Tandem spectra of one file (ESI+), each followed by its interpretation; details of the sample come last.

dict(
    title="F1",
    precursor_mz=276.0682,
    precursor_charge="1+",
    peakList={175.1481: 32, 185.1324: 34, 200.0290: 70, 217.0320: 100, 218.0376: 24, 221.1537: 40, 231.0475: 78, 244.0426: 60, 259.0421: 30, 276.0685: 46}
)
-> The ion is C14H14NO3S+. Elutes at 217 s.
Peaks:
- 276.0685 precursor
- 259.0421 C14H11O3S+
- 244.0426 C13H10NO2S+
- 231.0475 C13H11O2S+
- 217.0320 C12H9O2S+
- 200.0290 C12H8OS+•

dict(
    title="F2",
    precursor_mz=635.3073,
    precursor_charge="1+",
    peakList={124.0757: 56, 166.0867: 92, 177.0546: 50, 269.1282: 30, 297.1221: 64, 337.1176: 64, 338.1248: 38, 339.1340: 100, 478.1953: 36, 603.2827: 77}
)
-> Ion C34H43N4O8+, likely [M+H]+ of C34H42N4O8; structure open. Elutes at 213 s.
Peaks:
- 603.2827 C33H39N4O7+
- 478.1953 C26H28N3O6+
- 339.1340 C19H19N2O4+
- 338.1248 C16H20NO7+
- 337.1176 C19H17N2O4+
- 297.1221 C17H17N2O3+
- 269.1282 C16H17N2O2+
- 177.0546 C10H9O3+
- 166.0867 C9H12NO2+
- 124.0757 C7H10NO+

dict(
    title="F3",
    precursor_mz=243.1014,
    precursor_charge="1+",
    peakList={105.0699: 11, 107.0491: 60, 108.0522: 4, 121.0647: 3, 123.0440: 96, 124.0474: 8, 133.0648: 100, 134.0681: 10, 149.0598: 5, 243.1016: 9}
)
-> Neutral formula C15H14O3 ([M+H]+); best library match Equol, SMILES Oc1ccc(C2COc3cc(O)ccc3C2)cc1. Compound class: Isoflavonoids. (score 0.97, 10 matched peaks). Elutes at 214 s.
Peaks:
- 243.1016 precursor
- 149.0598 C9H9O2+ (*C1COc2cc(O)ccc2C1)
- 133.0648 C9H9O+
- 123.0440 C7H7O2+
- 121.0647 C8H9O+
- 107.0491 C7H7O+ hydroxybenzyl
- 105.0699 C8H9+

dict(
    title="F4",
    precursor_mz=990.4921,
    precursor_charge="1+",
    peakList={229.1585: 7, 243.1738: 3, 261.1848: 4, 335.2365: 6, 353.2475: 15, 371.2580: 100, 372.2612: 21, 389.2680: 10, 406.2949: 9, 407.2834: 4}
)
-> The ion is C48H80NO16S2+. Class: Steroids and steroid derivatives. Another ion of the same compound would help confirm this. Elutes at 211 s.
Peaks:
- 406.2949 C24H40NO4+
- 389.2680 C24H37O4+
- 371.2580 C24H35O3+
- 353.2475 C24H33O2+
- 335.2365 C24H31O+
- 229.1585 C16H21O+

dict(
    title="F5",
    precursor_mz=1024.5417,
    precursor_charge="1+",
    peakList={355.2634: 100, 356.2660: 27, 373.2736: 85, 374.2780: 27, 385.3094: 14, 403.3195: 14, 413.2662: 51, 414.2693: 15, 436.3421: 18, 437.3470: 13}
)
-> No annotation. Elutes at 218 s.

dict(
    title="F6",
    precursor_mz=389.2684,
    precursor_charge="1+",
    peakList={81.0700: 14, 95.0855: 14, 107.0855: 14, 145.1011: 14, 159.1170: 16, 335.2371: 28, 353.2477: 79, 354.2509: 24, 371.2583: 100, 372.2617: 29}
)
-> The ion is C24H37O4+. Class: Steroids and steroid derivatives. Elutes at 218 s.
Peaks:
- 371.2583 C24H35O3+
- 353.2477 C24H33O2+
- 335.2371 C24H31O+
- 159.1170 C12H15+
- 145.1011 C11H13+
- 107.0855 C8H11+
- 95.0855 C7H11+
- 81.0700 C6H9+

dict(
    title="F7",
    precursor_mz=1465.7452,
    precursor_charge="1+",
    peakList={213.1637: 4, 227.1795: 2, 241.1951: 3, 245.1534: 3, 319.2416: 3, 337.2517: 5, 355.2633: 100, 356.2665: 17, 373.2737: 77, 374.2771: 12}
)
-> No confident match or formula. Elutes at 221 s.

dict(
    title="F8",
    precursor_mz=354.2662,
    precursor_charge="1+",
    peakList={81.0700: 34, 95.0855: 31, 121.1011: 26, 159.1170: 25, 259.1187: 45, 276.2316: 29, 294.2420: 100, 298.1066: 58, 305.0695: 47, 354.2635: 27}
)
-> The ion is C20H36NO4+. Elutes at 213 s.
Peaks:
- 354.2635 precursor
- 294.2420 C18H32NO2+
- 276.2316 C18H30NO+
- 159.1170 C12H15+
- 121.1011 C9H13+
- 95.0855 C7H11+
- 81.0700 C6H9+

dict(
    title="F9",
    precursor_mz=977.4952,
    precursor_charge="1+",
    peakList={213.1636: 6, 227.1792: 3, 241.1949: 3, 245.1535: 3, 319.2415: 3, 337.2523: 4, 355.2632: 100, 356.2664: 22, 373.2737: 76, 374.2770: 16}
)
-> The ion is C48H81O16S2+. Elutes at 219 s.
Peaks:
- 373.2737 C24H37O3+
- 355.2632 C24H35O2+
- 337.2523 C24H33O+
- 213.1636 C16H21+
Ranked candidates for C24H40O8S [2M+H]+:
- Cholic acid 3-sulfate, CC(CCC(=O)O)C1CCC2C3C(O)CC4CC(OS(=O)(=O)O)CCC4(C)C3CC(O)C12C (0.13)
- not listed (0.87)

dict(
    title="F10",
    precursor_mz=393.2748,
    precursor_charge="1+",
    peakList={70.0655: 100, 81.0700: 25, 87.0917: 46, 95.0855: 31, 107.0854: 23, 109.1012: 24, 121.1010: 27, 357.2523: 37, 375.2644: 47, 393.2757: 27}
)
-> The ion is C22H37N2O4+. Elutes at 215 s.
Peaks:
- 393.2757 precursor
- 375.2644 C22H35N2O3+
- 357.2523 C22H33N2O2+
- 121.1010 C9H13+
- 109.1012 C8H13+
- 107.0854 C8H11+
- 95.0855 C7H11+
- 87.0917 C4H11N2+
- 81.0700 C6H9+
- 70.0655 C4H8N+

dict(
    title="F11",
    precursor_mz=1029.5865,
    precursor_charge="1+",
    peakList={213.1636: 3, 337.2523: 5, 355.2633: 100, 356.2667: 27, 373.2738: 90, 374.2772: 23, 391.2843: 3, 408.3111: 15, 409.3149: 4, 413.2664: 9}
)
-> Unknown. Elutes at 221 s.

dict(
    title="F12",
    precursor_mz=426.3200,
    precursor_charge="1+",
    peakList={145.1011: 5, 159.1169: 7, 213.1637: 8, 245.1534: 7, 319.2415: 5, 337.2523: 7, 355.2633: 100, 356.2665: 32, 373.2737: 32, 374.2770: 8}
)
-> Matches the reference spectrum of cholic acid. Formula C24H40O5, ion [M+NH4]+, structure CC(CCC(=O)O)C1CCC2C3C(O)CC4CC(O)CCC4(C)C3CC(O)C12C. Compound class: Lipids and lipid-like molecules / Steroids and steroid derivatives. Elutes at 220 s.
Peaks:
- 373.2737 C24H37O3+
- 355.2633 C24H35O2+
- 337.2523 C24H33O+
- 213.1637 C16H21+
- 159.1169 C12H15+
- 145.1011 C11H13+

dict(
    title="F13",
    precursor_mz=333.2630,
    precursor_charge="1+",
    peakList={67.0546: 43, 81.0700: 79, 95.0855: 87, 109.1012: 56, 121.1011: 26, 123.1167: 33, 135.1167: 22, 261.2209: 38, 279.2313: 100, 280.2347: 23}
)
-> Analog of 13,14-dihydro Prostaglandin F1-alpha (CCCCCC(O)CCC1C(O)CC(O)C1CCCCCCC(=O)O); mass difference -26.0157, -C2H2. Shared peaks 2, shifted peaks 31. Likely C18H36O5, observed as [M+H]+. Likely change: C2H2 fewer. The formula is firmer than the structure. Elutes at 224 s.
Peaks:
- 279.2313 C18H31O2+
- 261.2209 C18H29O+
- 135.1167 C10H15+
- 123.1167 C9H15+
- 121.1011 C9H13+
- 109.1012 C8H13+
- 95.0855 C7H11+
- 81.0700 C6H9+
- 67.0546 C5H7+

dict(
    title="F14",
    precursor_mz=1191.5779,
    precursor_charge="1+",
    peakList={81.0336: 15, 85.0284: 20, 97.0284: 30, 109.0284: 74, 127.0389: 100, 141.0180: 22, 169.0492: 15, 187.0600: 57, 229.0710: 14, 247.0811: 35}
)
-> The ion is C57H91O26+. Class: Organooxygen compounds. Elutes at 209 s.
Peaks:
- 247.0811 C10H15O7+
- 229.0710 C10H13O6+
- 187.0600 C8H11O5+
- 169.0492 C8H9O4+
- 141.0180 C6H5O4+
- 127.0389 C6H7O3+
- 109.0284 C6H5O2+
- 97.0284 C5H5O2+
- 85.0284 C4H5O2+
- 81.0336 C5H5O+

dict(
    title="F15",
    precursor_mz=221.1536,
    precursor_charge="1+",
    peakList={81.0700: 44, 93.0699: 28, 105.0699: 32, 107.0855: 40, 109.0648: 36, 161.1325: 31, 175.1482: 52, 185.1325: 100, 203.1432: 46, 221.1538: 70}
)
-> The ion is C14H21O2+. Elutes at 218 s.
Peaks:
- 221.1538 precursor
- 203.1432 C14H19O+
- 185.1325 C14H17+
- 175.1482 C13H19+
- 161.1325 C12H17+
- 109.0648 C7H9O+
- 107.0855 C8H11+
- 105.0699 C8H9+
- 93.0699 C7H9+
- 81.0700 C6H9+

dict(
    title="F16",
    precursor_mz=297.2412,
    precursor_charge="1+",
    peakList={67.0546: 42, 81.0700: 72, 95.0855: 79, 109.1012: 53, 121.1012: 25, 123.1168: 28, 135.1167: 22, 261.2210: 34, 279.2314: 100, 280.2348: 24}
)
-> The ion is C18H33O3+. Elutes at 224 s.
Peaks:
- 279.2314 C18H31O2+
- 261.2210 C18H29O+
- 135.1167 C10H15+
- 123.1168 C9H15+
- 121.1012 C9H13+
- 109.1012 C8H13+
- 95.0855 C7H11+
- 81.0700 C6H9+
- 67.0546 C5H7+

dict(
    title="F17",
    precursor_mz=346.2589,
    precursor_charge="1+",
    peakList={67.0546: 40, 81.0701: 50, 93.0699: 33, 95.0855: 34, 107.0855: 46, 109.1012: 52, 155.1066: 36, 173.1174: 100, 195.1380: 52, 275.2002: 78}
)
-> Ion C18H36NO5+, likely [M+NH4]+ of C18H32O5; structure open. Class: Fatty Acyls. Elutes at 216 s.
Peaks:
- 275.2002 C18H27O2+
- 173.1174 C9H17O3+
- 155.1066 C9H15O2+
- 109.1012 C8H13+
- 107.0855 C8H11+
- 95.0855 C7H11+
- 93.0699 C7H9+
- 81.0701 C6H9+
- 67.0546 C5H7+

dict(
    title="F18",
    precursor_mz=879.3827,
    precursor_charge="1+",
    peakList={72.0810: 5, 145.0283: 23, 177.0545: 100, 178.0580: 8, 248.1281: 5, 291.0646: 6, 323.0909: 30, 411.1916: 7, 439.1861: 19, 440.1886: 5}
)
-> Unassigned. Elutes at 210 s.

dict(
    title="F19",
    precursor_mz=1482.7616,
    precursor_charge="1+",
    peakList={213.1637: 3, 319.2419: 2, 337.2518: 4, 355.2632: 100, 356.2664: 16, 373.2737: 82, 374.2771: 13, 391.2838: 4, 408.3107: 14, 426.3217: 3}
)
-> Unassigned. Elutes at 220 s.

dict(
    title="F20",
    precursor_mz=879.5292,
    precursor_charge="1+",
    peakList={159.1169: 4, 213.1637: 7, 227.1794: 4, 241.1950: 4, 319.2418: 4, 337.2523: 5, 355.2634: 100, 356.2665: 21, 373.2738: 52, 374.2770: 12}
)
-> Not annotated. Elutes at 220 s.

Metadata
Species: Mus musculus
Acquired on: Q Exactive
Preparation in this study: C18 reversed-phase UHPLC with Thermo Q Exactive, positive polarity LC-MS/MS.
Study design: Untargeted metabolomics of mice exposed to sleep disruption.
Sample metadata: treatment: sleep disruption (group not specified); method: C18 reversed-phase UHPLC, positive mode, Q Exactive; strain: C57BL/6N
Project: ONR MouseStudy
